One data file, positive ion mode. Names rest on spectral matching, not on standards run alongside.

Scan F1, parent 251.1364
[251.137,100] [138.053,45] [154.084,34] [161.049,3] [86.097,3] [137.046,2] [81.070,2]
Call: Ion C11H20N2NaO3+, likely [M+Na]+ of C11H20N2O3; structure open. Class: Carboxylic acids and derivatives. Observed at 2.7 min.

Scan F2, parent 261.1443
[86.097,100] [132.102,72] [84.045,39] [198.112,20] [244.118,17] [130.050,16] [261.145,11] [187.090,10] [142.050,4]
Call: C11H20N2O5, seen as [M+H]+. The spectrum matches gamma-Glutamylleucine, CC(C)CC(NC(=O)CCC(N)C(=O)O)C(=O)O (MSI level 2). Regioisomers cannot be ruled out by MS2. Observed at 2.8 min.

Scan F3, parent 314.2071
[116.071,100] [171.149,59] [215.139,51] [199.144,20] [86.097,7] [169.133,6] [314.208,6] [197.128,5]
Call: Ion C15H28N3O4+, likely [M+H]+ of C15H27N3O4; structure open. Class: Carboxylic acids and derivatives. Observed at 2.8 min.
Chance of each structure for C15H27N3O4 [M+H]+: Val-Val-Pro, CC(C)C(N)C(=O)NC(C(=O)N1CCCC1C(=O)O)C(C)C, p=0.30 | Val-Pro-Val, CC(C)C(N)C(=O)N1CCCC1C(=O)NC(C(=O)O)C(C)C, p=0.04 | other, p=0.66

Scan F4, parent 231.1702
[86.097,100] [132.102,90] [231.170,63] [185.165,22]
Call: Ion C11H23N2O3+, likely [M+H]+ of C11H22N2O3; structure open. Observed at 2.8 min.
Chance of each structure for C11H22N2O3 [M+H]+: Valylleucine, CC(C)CC(NC(=O)C(N)C(C)C)C(=O)O, p=0.25 | ValylIsoleucine, CCC(C)C(NC(=O)C(N)C(C)C)C(=O)O, p=0.17 | other, p=0.58

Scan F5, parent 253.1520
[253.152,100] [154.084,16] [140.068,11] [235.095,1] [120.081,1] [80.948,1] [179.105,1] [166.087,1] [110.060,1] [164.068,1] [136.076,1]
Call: Ion C11H22N2NaO3+, likely [M+Na]+ of C11H22N2O3; structure open. Class: Carboxylic acids and derivatives. Observed at 2.9 min.
Chance of each structure for C11H22N2O3 [M+Na]+: Leucylvaline, CC(C)CC(N)C(=O)NC(C(=O)O)C(C)C, p=0.06 | Valylleucine, CC(C)CC(NC(=O)C(N)C(C)C)C(=O)O, p=0.06 | ValylIsoleucine, CCC(C)C(NC(=O)C(N)C(C)C)C(=O)O, p=0.06 | other, p=0.82

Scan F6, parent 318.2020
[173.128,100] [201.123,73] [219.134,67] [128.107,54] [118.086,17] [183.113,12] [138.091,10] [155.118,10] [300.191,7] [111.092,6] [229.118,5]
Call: The ion is C14H28N3O5+. Another ion of the same compound would help confirm this. Observed at 2.9 min.

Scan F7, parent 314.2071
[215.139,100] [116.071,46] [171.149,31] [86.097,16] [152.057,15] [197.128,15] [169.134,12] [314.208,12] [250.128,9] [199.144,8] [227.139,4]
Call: Ion C15H28N3O4+, likely [M+H]+ of C15H27N3O4; structure open. Observed at 2.9 min.
Chance of each structure for C15H27N3O4 [M+H]+: Val-Val-Pro, CC(C)C(N)C(=O)NC(C(=O)N1CCCC1C(=O)O)C(C)C, p=0.30 | Val-Pro-Val, CC(C)C(N)C(=O)N1CCCC1C(=O)NC(C(=O)O)C(C)C, p=0.04 | other, p=0.66

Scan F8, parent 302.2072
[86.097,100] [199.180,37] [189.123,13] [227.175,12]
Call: Fragments: 199.180 C11H23N2O+, 86.097 C5H12N+. Ion C14H28N3O4+, likely [M+H]+ of C14H27N3O4; structure open. Observed at 2.9 min.

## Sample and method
Source given for the study: environmental samples
Acquired on: Q Exactive
Preparation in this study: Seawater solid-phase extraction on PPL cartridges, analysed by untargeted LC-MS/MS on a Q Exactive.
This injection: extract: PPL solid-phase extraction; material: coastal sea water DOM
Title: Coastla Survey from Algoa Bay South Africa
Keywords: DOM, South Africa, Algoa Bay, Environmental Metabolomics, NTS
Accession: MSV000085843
